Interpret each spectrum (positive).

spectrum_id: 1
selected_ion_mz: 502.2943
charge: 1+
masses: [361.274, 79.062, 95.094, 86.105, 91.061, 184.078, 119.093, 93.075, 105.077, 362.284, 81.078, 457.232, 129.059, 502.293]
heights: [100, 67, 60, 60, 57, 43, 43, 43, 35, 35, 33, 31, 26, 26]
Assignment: Peaks explained: 362.284 C19H41NO3P+, 361.274 C23H37O3+, 184.078 C12H10NO+. Level 4: C25H45NO7P+. Observed at 205 s.

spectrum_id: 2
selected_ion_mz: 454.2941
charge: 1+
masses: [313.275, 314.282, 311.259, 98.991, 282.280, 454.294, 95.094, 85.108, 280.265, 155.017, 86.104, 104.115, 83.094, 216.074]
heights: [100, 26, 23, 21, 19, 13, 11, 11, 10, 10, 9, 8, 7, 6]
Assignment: Fragment formulas: 313.275 C19H37O3+, 311.259 C19H35O3+, 282.280 C18H36NO+, 280.265 C18H34NO+. Fragments are those of a lysophosphatidylethanolamine. Mass fits LPE 16:0, C21H44NO7P, as [M+H]+. Observed at 208 s.

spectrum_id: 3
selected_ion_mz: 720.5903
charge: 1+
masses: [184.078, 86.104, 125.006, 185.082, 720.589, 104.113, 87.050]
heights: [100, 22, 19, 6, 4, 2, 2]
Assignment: Lipid PC O-32:0 (C40H82NO7P, [M+H]+); chains and positions are not fixed. Observed at 321 s.

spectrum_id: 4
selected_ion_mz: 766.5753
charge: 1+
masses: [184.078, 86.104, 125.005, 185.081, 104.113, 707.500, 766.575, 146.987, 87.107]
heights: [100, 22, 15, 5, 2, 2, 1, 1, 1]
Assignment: Composition C44H81NO7P+; not identified further. Class: Glycerophospholipids. Observed at 256 s.

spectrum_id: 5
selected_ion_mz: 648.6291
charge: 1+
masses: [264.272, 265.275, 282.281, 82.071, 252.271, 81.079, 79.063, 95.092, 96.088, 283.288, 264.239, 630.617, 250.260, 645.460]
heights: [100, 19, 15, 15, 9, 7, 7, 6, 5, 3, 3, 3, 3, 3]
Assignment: Peaks explained: 282.281 C18H36NO+, 264.272 C18H34N+, 252.271 C17H34N+. [M+H]+ of Cer 18:1;O2/24:1, C42H81NO3 (rule-based lipid annotation). Observed at 299 s.

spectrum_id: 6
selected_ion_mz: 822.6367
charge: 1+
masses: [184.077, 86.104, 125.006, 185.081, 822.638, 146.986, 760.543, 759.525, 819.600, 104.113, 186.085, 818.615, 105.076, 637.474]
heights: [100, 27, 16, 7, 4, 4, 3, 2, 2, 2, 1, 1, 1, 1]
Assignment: Ion C48H89NO7P+, likely [M+H]+ of C48H88NO7P; structure open. Class: Glycerophospholipids. Observed at 284 s.

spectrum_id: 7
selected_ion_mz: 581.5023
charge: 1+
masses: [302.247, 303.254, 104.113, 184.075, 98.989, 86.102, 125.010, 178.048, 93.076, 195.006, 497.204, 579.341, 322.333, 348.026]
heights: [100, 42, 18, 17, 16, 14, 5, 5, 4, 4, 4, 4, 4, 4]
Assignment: Composition C36H66N2NaO2+; not identified further. Observed at 242 s.

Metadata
Organism or sample type: Mus musculus
Mass spectrometer: impact
Treatment: Leishmania major infection
Time: 8 weeks post-infection
Extract: aqueous (50% methanol)
Material: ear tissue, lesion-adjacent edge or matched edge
Data set: Leishmania major ear infection Apr 2017
Accession: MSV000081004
